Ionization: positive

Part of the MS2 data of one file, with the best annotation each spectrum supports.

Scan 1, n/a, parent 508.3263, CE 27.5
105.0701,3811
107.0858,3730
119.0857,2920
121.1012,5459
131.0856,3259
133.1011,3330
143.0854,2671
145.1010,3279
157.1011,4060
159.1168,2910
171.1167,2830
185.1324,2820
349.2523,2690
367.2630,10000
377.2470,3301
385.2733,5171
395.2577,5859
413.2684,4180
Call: C28H46NO7+; most likely C28H42O7 as [M+NH4]+. No structure assigned.
Peak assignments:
  413.2684: C26H37O4+ (loss of C2H9NO3)
  395.2577: C26H35O3+
  385.2733: C25H37O3+
  377.2470: C26H33O2+
  367.2630: C25H35O2+
  349.2523: C25H33O+
  185.1324: C14H17+
  171.1167: C13H15+
  159.1168: C12H15+
  157.1011: C12H13+
  145.1010: C11H13+
  143.0854: C11H11+
  133.1011: C10H13+
  131.0856: C10H11+
  121.1012: C9H13+
  119.0857: C9H11+
  107.0858: C8H11+
  105.0701: C8H9+

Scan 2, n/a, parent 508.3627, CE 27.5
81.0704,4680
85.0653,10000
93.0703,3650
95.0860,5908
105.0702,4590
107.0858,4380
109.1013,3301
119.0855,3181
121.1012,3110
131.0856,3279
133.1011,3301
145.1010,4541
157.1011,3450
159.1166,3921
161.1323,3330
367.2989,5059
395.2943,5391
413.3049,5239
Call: Ion formula C29H50NO6+; adduct and structure open.
Peak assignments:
  413.3049: C27H41O3+ (loss of C2H9NO3)
  395.2943: C27H39O2+
  367.2989: C26H39O+
  161.1323: C12H17+
  159.1166: C12H15+
  157.1011: C12H13+
  145.1010: C11H13+
  133.1011: C10H13+
  131.0856: C10H11+
  121.1012: C9H13+
  119.0855: C9H11+
  109.1013: C8H13+
  107.0858: C8H11+
  105.0702: C8H9+
  95.0860: C7H11+
  93.0703: C7H9+
  85.0653: C5H9O+
  81.0704: C6H9+

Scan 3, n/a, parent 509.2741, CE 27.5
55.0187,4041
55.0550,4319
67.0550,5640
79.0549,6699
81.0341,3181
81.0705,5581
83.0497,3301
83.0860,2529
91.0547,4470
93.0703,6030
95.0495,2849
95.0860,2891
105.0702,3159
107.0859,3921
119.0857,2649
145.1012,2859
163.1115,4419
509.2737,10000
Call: Ion formula C27H41O9+; adduct and structure open.
Peak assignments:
  509.2737: C27H41O9+ (precursor)
  163.1115: C11H15O+
  145.1012: C11H13+
  119.0857: C9H11+
  107.0859: C8H11+
  105.0702: C8H9+
  95.0860: C7H11+
  95.0495: C6H7O+
  93.0703: C7H9+
  91.0547: C7H7+
  83.0860: C6H11+
  83.0497: C5H7O+
  81.0705: C6H9+
  81.0341: C5H5O+
  79.0549: C6H7+
  67.0550: C5H7+
  55.0550: C4H7+
  55.0187: C3H3O+

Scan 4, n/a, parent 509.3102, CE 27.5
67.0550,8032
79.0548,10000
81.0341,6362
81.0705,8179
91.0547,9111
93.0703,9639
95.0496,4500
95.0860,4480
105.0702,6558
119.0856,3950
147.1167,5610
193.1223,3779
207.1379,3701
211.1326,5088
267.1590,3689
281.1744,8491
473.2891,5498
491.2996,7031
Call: Ion formula C28H45O8+; adduct and structure open.
Peak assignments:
  491.2996: C28H43O7+ (loss of H2O)
  473.2891: C28H41O6+ (loss of 2 H2O)
  281.1744: C16H25O4+
  267.1590: C15H23O4+
  211.1326: C12H19O3+
  207.1379: C13H19O2+
  193.1223: C12H17O2+
  147.1167: C11H15+
  119.0856: C9H11+
  105.0702: C8H9+
  95.0860: C7H11+
  95.0496: C6H7O+
  93.0703: C7H9+
  91.0547: C7H7+
  81.0705: C6H9+
  81.0341: C5H5O+
  79.0548: C6H7+
  67.0550: C5H7+

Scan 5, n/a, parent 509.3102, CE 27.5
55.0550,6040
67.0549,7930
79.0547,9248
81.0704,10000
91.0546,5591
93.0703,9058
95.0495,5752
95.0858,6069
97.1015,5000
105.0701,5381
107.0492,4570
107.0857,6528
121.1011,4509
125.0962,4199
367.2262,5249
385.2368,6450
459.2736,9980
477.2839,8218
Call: Best ion formula, uncertain: C28H45O8+.
Peak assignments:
  477.2839: C27H41O7+ (loss of CH4O)
  459.2736: C27H39O6+ (loss of CH6O2)
  125.0962: C8H13O+
  121.1011: C9H13+
  107.0857: C8H11+
  107.0492: C7H7O+
  105.0701: C8H9+
  97.1015: C7H13+
  95.0858: C7H11+
  95.0495: C6H7O+
  93.0703: C7H9+
  91.0546: C7H7+
  81.0704: C6H9+
  79.0547: C6H7+
  67.0549: C5H7+
  55.0550: C4H7+

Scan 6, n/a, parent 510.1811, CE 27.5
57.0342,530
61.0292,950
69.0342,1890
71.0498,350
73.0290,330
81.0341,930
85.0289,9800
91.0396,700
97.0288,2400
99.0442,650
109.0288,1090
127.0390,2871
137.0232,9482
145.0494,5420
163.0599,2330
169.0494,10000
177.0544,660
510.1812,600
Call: Ion formula C20H32NO14+; adduct and structure open.
Peak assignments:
  510.1812: C20H32NO14+ (precursor)
  177.0544: C10H9O3+
  169.0494: C8H9O4+
  163.0599: C6H11O5+
  145.0494: C6H9O4+
  137.0232: C7H5O3+
  127.0390: C6H7O3+
  109.0288: C6H5O2+
  99.0442: C5H7O2+
  97.0288: C5H5O2+
  91.0396: C3H7O3+
  85.0289: C4H5O2+
  81.0341: C5H5O+
  69.0342: C4H5O+
  61.0292: C2H5O2+
  57.0342: C3H5O+

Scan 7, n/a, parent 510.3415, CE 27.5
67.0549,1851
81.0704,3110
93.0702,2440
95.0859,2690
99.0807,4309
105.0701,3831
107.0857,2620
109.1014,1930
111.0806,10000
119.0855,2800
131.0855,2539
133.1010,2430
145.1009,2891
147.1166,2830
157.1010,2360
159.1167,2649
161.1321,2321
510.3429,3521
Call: Best ion formula, uncertain: C28H48NO7+.
Peak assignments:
  510.3429: C28H48NO7+ (precursor)
  161.1321: C12H17+
  159.1167: C12H15+
  157.1010: C12H13+
  147.1166: C11H15+
  145.1009: C11H13+
  133.1010: C10H13+
  131.0855: C10H11+
  119.0855: C9H11+
  111.0806: C7H11O+
  109.1014: C8H13+
  107.0857: C8H11+
  105.0701: C8H9+
  99.0807: C6H11O+
  95.0859: C7H11+
  93.0702: C7H9+
  81.0704: C6H9+
  67.0549: C5H7+

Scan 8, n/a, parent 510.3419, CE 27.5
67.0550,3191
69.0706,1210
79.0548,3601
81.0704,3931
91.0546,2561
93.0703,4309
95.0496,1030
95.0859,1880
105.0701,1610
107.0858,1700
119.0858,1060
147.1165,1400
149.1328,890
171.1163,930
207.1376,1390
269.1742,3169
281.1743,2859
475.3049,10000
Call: Ion formula C28H48NO7+; adduct and structure open.
Peak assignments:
  475.3049: C28H43O6+ (loss of H2O + NH3)
  281.1743: C16H25O4+
  269.1742: C15H25O4+
  207.1376: C13H19O2+
  171.1163: C13H15+
  149.1328: C11H17+
  147.1165: C11H15+
  119.0858: C9H11+
  107.0858: C8H11+
  105.0701: C8H9+
  95.0859: C7H11+
  95.0496: C6H7O+
  93.0703: C7H9+
  91.0546: C7H7+
  81.0704: C6H9+
  79.0548: C6H7+
  69.0706: C5H9+
  67.0550: C5H7+

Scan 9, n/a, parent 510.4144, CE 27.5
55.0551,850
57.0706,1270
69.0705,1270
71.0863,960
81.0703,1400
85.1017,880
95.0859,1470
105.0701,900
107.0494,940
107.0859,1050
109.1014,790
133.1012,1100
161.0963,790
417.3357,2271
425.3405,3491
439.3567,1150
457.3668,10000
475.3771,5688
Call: C30H56NO5+; most likely C30H52O5 as [M+NH4]+. No structure assigned.
Peak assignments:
  475.3771: C30H51O4+ (loss of H2O + NH3)
  457.3668: C30H49O3+ (loss of 2 H2O + NH3)
  439.3567: C30H47O2+ (loss of H9NO3)
  425.3405: C29H45O2+ (loss of CH11NO3)
  417.3357: C27H45O3+ (loss of C3H11NO2)
  161.0963: C11H13O+
  133.1012: C10H13+
  109.1014: C8H13+
  107.0859: C8H11+
  107.0494: C7H7O+
  105.0701: C8H9+
  95.0859: C7H11+
  85.1017: C6H13+
  81.0703: C6H9+
  71.0863: C5H11+
  69.0705: C5H9+
  57.0706: C4H9+
  55.0551: C4H7+

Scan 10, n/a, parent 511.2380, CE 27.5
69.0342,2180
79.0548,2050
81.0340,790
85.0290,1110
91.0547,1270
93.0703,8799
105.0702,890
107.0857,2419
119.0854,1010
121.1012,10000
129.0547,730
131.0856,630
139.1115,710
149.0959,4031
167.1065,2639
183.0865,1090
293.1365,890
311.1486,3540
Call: C22H39O13+; most likely C22H38O13 as [M+H]+. No structure assigned.
Peak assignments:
  183.0865: C6H15O6+
  167.1065: C10H15O2+
  149.0959: C10H13O+
  139.1115: C9H15O+
  131.0856: C10H11+
  129.0547: C6H9O3+
  121.1012: C9H13+
  119.0854: C9H11+
  107.0857: C8H11+
  105.0702: C8H9+
  93.0703: C7H9+
  91.0547: C7H7+
  85.0290: C4H5O2+
  81.0340: C5H5O+
  79.0548: C6H7+
  69.0342: C4H5O+

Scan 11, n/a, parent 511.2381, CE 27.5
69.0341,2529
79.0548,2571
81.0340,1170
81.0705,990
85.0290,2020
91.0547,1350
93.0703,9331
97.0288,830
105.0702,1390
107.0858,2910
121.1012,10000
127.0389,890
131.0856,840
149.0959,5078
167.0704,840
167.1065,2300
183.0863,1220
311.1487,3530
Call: C22H39O13+; most likely C22H38O13 as [M+H]+. No structure assigned.
Peak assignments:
  183.0863: C6H15O6+
  167.1065: C10H15O2+
  167.0704: C9H11O3+
  149.0959: C10H13O+
  131.0856: C10H11+
  127.0389: C6H7O3+
  121.1012: C9H13+
  107.0858: C8H11+
  105.0702: C8H9+
  97.0288: C5H5O2+
  93.0703: C7H9+
  91.0547: C7H7+
  85.0290: C4H5O2+
  81.0705: C6H9+
  81.0340: C5H5O+
  79.0548: C6H7+
  69.0341: C4H5O+

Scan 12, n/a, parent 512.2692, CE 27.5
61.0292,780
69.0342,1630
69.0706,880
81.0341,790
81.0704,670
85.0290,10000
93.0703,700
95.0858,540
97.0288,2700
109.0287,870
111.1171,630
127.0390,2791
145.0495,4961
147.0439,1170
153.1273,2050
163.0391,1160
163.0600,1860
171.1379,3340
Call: C22H42NO12+; most likely C22H38O12 as [M+NH4]+. No structure assigned.
Peak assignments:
  171.1379: C10H19O2+
  163.0600: C6H11O5+
  163.0391: C9H7O3+
  153.1273: C10H17O+
  147.0439: C9H7O2+
  145.0495: C6H9O4+
  127.0390: C6H7O3+
  111.1171: C8H15+
  109.0287: C6H5O2+
  97.0288: C5H5O2+
  95.0858: C7H11+
  93.0703: C7H9+
  85.0290: C4H5O2+
  81.0704: C6H9+
  81.0341: C5H5O+
  69.0706: C5H9+
  69.0342: C4H5O+
  61.0292: C2H5O2+

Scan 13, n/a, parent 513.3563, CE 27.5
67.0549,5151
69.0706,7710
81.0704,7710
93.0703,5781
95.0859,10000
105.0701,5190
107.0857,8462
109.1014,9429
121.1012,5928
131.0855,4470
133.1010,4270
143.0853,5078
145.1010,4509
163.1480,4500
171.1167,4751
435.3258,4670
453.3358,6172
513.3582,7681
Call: Ion formula C32H49O5+; adduct and structure open.
Peak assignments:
  513.3582: C32H49O5+ (precursor)
  453.3358: C30H45O3+ (loss of C2H4O2)
  435.3258: C30H43O2+ (loss of C2H6O3)
  171.1167: C13H15+
  163.1480: C12H19+
  145.1010: C11H13+
  143.0853: C11H11+
  133.1010: C10H13+
  131.0855: C10H11+
  121.1012: C9H13+
  109.1014: C8H13+
  107.0857: C8H11+
  105.0701: C8H9+
  95.0859: C7H11+
  93.0703: C7H9+
  81.0704: C6H9+
  69.0706: C5H9+
  67.0549: C5H7+

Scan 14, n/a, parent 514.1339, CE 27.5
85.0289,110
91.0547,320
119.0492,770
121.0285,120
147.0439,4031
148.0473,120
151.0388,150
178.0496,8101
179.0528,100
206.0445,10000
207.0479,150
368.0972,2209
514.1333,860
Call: C25H24NO11+; most likely C25H23NO11 as [M+H]+. No structure assigned.
Possible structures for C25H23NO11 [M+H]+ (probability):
  O=C(C=Cc1ccc(O)cc1)OCC1OC(Oc2cccc3c(O)cc(C(=O)O)nc23)C(O)C(O)C1O (in silico) (0.11)
  not listed (0.89)
Peak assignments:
  514.1333: C25H24NO11+ (precursor)
  368.0972: C16H18NO9+
  206.0445: C10H8NO4+
  178.0496: C9H8NO3+
  147.0439: C9H7O2+
  119.0492: C8H7O+

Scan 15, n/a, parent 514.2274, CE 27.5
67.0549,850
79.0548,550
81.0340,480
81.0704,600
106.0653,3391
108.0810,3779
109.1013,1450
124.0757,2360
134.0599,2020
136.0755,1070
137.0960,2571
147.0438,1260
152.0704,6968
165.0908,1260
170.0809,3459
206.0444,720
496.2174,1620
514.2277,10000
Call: Ion formula C24H36NO11+; adduct and structure open.
Peak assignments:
  514.2277: C24H36NO11+ (precursor)
  496.2174: C24H34NO10+ (loss of H2O)
  206.0444: C10H8NO4+
  170.0809: C8H12NO3+
  165.0908: C10H13O2+
  152.0704: C8H10NO2+
  147.0438: C9H7O2+
  137.0960: C9H13O+
  136.0755: C8H10NO+
  134.0599: C8H8NO+
  124.0757: C7H10NO+
  109.1013: C8H13+
  108.0810: C7H10N+
  106.0653: C7H8N+
  81.0704: C6H9+
  81.0340: C5H5O+
  79.0548: C6H7+
  67.0549: C5H7+

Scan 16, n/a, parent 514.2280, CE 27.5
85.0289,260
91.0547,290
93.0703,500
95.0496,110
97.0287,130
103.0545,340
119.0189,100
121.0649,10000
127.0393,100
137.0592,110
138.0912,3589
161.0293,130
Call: Best ion formula, uncertain: C24H36NO11+.
Peak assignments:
  138.0912: C8H12NO+
  121.0649: C8H9O+
  93.0703: C7H9+

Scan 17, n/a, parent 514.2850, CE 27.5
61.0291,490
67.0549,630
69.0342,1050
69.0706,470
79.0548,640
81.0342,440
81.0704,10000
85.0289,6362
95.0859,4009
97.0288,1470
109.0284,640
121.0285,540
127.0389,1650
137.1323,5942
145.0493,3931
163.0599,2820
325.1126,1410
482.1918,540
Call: C22H44NO12+; most likely C22H40O12 as [M+NH4]+. No structure assigned.
Peak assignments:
  325.1126: C12H21O10+
  163.0599: C6H11O5+
  145.0493: C6H9O4+
  137.1323: C10H17+
  127.0389: C6H7O3+
  121.0285: C7H5O2+
  109.0284: C6H5O2+
  97.0288: C5H5O2+
  95.0859: C7H11+
  85.0289: C4H5O2+
  81.0704: C6H9+
  81.0342: C5H5O+
  79.0548: C6H7+
  69.0706: C5H9+
  69.0342: C4H5O+
  67.0549: C5H7+
  61.0291: C2H5O2+

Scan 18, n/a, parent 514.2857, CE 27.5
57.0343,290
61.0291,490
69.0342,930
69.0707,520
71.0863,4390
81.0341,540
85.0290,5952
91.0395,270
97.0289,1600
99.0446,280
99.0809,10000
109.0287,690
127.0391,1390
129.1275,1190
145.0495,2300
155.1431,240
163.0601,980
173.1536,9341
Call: C22H44NO12+; most likely C22H40O12 as [M+NH4]+. No structure assigned. Class: Fatty Acyls.
Peak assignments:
  173.1536: C10H21O2+
  163.0601: C6H11O5+
  145.0495: C6H9O4+
  129.1275: C8H17O+
  127.0391: C6H7O3+
  109.0287: C6H5O2+
  99.0809: C6H11O+
  97.0289: C5H5O2+
  85.0290: C4H5O2+
  81.0341: C5H5O+
  71.0863: C5H11+
  69.0707: C5H9+
  69.0342: C4H5O+
  61.0291: C2H5O2+

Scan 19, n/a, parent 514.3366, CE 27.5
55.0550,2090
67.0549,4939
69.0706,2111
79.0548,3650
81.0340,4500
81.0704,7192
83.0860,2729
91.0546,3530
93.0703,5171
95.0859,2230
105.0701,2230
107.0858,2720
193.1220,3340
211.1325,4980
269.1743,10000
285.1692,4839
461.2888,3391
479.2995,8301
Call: C27H48NO8+; most likely C27H44O8 as [M+NH4]+. No structure assigned.
Peak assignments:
  479.2995: C27H43O7+ (loss of H2O + NH3)
  461.2888: C27H41O6+ (loss of 2 H2O + NH3)
  285.1692: C15H25O5+
  269.1743: C15H25O4+
  211.1325: C12H19O3+
  193.1220: C12H17O2+
  107.0858: C8H11+
  105.0701: C8H9+
  95.0859: C7H11+
  93.0703: C7H9+
  91.0546: C7H7+
  83.0860: C6H11+
  81.0704: C6H9+
  81.0340: C5H5O+
  79.0548: C6H7+
  69.0706: C5H9+
  67.0549: C5H7+
  55.0550: C4H7+

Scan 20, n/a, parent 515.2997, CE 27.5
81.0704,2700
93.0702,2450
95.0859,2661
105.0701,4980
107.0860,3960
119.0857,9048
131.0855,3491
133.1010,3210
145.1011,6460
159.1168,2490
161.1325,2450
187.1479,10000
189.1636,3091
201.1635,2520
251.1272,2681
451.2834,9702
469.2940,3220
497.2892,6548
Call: Ion formula C30H43O7+; adduct and structure open. Class: Prenol lipids.
Peak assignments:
  497.2892: C30H41O6+ (loss of H2O)
  469.2940: C29H41O5+ (loss of CH2O2)
  451.2834: C29H39O4+ (loss of CH2O2 + H2O)
  251.1272: C14H19O4+
  201.1635: C15H21+
  189.1636: C14H21+
  187.1479: C14H19+
  161.1325: C12H17+
  159.1168: C12H15+
  145.1011: C11H13+
  133.1010: C10H13+
  131.0855: C10H11+
  119.0857: C9H11+
  107.0860: C8H11+
  105.0701: C8H9+
  95.0859: C7H11+
  93.0702: C7H9+
  81.0704: C6H9+

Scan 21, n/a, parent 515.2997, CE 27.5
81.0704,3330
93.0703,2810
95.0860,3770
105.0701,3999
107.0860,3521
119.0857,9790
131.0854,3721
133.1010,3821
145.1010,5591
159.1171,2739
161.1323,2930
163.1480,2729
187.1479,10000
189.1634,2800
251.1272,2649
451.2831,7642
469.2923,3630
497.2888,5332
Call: Ion formula C30H43O7+; adduct and structure open. Class: Prenol lipids.
Peak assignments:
  497.2888: C30H41O6+ (loss of H2O)
  451.2831: C29H39O4+ (loss of CH2O2 + H2O)
  251.1272: C14H19O4+
  189.1634: C14H21+
  187.1479: C14H19+
  163.1480: C12H19+
  161.1323: C12H17+
  159.1171: C12H15+
  145.1010: C11H13+
  133.1010: C10H13+
  131.0854: C10H11+
  119.0857: C9H11+
  107.0860: C8H11+
  105.0701: C8H9+
  95.0860: C7H11+
  93.0703: C7H9+
  81.0704: C6H9+

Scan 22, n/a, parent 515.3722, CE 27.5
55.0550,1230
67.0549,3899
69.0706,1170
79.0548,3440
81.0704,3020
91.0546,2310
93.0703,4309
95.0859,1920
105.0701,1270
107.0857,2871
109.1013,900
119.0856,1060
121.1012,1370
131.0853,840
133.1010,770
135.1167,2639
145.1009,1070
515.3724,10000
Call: Ion formula C32H51O5+; adduct and structure open.
Peak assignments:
  515.3724: C32H51O5+ (precursor)
  145.1009: C11H13+
  135.1167: C10H15+
  133.1010: C10H13+
  131.0853: C10H11+
  121.1012: C9H13+
  119.0856: C9H11+
  109.1013: C8H13+
  107.0857: C8H11+
  105.0701: C8H9+
  95.0859: C7H11+
  93.0703: C7H9+
  91.0546: C7H7+
  81.0704: C6H9+
  79.0548: C6H7+
  69.0706: C5H9+
  67.0549: C5H7+
  55.0550: C4H7+

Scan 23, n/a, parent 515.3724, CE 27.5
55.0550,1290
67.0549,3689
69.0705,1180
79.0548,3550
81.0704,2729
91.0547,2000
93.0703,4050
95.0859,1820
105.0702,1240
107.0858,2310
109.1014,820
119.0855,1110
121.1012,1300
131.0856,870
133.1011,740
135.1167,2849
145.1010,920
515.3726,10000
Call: Ion formula C32H51O5+; adduct and structure open.
Peak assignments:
  515.3726: C32H51O5+ (precursor)
  145.1010: C11H13+
  135.1167: C10H15+
  133.1011: C10H13+
  131.0856: C10H11+
  121.1012: C9H13+
  119.0855: C9H11+
  109.1014: C8H13+
  107.0858: C8H11+
  105.0702: C8H9+
  95.0859: C7H11+
  93.0703: C7H9+
  91.0547: C7H7+
  81.0704: C6H9+
  79.0548: C6H7+
  69.0705: C5H9+
  67.0549: C5H7+
  55.0550: C4H7+

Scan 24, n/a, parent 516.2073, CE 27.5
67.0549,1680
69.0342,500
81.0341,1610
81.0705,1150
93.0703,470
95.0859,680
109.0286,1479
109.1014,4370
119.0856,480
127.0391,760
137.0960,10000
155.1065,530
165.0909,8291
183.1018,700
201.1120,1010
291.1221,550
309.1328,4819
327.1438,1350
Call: C23H34NO12+; most likely C23H30O12 as [M+NH4]+. No structure assigned.
Peak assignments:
  327.1438: C16H23O7+
  309.1328: C16H21O6+
  291.1221: C16H19O5+
  201.1120: C10H17O4+
  183.1018: C10H15O3+
  165.0909: C10H13O2+
  155.1065: C9H15O2+
  137.0960: C9H13O+
  127.0391: C6H7O3+
  119.0856: C9H11+
  109.1014: C8H13+
  109.0286: C6H5O2+
  95.0859: C7H11+
  93.0703: C7H9+
  81.0705: C6H9+
  81.0341: C5H5O+
  69.0342: C4H5O+
  67.0549: C5H7+

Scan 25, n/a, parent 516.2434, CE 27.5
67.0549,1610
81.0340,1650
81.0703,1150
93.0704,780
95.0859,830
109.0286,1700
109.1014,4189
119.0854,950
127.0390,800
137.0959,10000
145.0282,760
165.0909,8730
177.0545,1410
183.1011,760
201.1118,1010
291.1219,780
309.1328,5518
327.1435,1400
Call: C24H38NO11+; most likely C24H34O11 as [M+NH4]+. No structure assigned. Class: Saccharolipids.
Peak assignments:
  327.1435: C16H23O7+
  309.1328: C16H21O6+
  291.1219: C16H19O5+
  201.1118: C10H17O4+
  183.1011: C10H15O3+
  177.0545: C10H9O3+
  165.0909: C10H13O2+
  145.0282: C9H5O2+
  137.0959: C9H13O+
  127.0390: C6H7O3+
  119.0854: C9H11+
  109.1014: C8H13+
  109.0286: C6H5O2+
  95.0859: C7H11+
  93.0704: C7H9+
  81.0703: C6H9+
  81.0340: C5H5O+
  67.0549: C5H7+

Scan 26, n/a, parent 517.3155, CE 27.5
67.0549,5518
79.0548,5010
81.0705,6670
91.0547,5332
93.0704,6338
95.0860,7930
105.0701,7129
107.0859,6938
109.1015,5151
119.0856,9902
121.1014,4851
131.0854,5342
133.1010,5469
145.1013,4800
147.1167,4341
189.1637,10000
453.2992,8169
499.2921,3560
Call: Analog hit: carbenoxolone | CC1(C(=O)O)CCC2(C)CCC3(C)C(=CC(=O)C4C5(C)CCC(OC(=O)CCC(=O)O)C(C)(C)C5CCC43C)C2C1 | [M+H]+ | delta -54.0470 | -C4H6. So [M+H]+ of C30H44O7. Treat the relationship as a lead only.
Peak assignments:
  189.1637: C14H21+
  147.1167: C11H15+
  145.1013: C11H13+
  133.1010: C10H13+
  131.0854: C10H11+
  121.1014: C9H13+
  119.0856: C9H11+
  109.1015: C8H13+
  107.0859: C8H11+
  105.0701: C8H9+
  95.0860: C7H11+
  93.0704: C7H9+
  91.0547: C7H7+
  81.0705: C6H9+
  79.0548: C6H7+
  67.0549: C5H7+

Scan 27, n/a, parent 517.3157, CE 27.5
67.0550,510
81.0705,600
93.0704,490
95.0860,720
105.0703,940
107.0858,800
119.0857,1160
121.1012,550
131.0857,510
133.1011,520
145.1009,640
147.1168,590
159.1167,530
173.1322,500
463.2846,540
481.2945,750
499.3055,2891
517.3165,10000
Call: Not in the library, but it fragments like Platicodigenin (CC1(C)CCC2(C(=O)O)C(O)CC3(C)C(=CCC4C5(C)CC(O)C(O)C(CO)(CO)C5CCC43C)C2C1) offset by -4.0313 = -H4. Ion C30H45O7+, neutral C30H44O7. Likely change: four fewer hydrogens (two more double bonds or rings). Treat the relationship as a lead only.
Peak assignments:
  517.3165: C30H45O7+ (precursor)
  499.3055: C30H43O6+ (loss of H2O)
  481.2945: C30H41O5+ (loss of 2 H2O)
  463.2846: C30H39O4+ (loss of 3 H2O)
  173.1322: C13H17+
  159.1167: C12H15+
  147.1168: C11H15+
  145.1009: C11H13+
  133.1011: C10H13+
  131.0857: C10H11+
  121.1012: C9H13+
  119.0857: C9H11+
  107.0858: C8H11+
  105.0703: C8H9+
  95.0860: C7H11+
  93.0704: C7H9+
  81.0705: C6H9+
  67.0550: C5H7+

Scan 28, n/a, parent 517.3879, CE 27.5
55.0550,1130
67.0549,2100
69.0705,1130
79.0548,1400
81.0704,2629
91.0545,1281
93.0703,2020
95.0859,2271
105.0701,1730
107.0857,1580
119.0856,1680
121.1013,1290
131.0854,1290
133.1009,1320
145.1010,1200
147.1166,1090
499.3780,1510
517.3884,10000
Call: Ion formula C32H53O5+; adduct and structure open.
Peak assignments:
  517.3884: C32H53O5+ (precursor)
  499.3780: C32H51O4+ (loss of H2O)
  147.1166: C11H15+
  145.1010: C11H13+
  133.1009: C10H13+
  131.0854: C10H11+
  121.1013: C9H13+
  119.0856: C9H11+
  107.0857: C8H11+
  105.0701: C8H9+
  95.0859: C7H11+
  93.0703: C7H9+
  91.0545: C7H7+
  81.0704: C6H9+
  79.0548: C6H7+
  69.0705: C5H9+
  67.0549: C5H7+
  55.0550: C4H7+

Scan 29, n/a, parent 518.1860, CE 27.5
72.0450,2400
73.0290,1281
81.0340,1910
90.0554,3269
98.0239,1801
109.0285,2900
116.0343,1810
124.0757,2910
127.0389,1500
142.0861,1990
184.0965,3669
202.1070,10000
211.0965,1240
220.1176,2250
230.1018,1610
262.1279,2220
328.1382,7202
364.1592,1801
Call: Ion formula C22H32NO13+; adduct and structure open. Class: Organooxygen compounds.
Peak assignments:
  364.1592: C15H26NO9+
  328.1382: C15H22NO7+
  262.1279: C11H20NO6+
  230.1018: C10H16NO5+
  220.1176: C9H18NO5+
  211.0965: C11H15O4+
  202.1070: C9H16NO4+
  184.0965: C9H14NO3+
  142.0861: C7H12NO2+
  127.0389: C6H7O3+
  124.0757: C7H10NO+
  116.0343: C4H6NO3+
  109.0285: C6H5O2+
  98.0239: C4H4NO2+
  90.0554: C3H8NO2+
  81.0340: C5H5O+
  73.0290: C3H5O2+
  72.0450: C3H6NO+
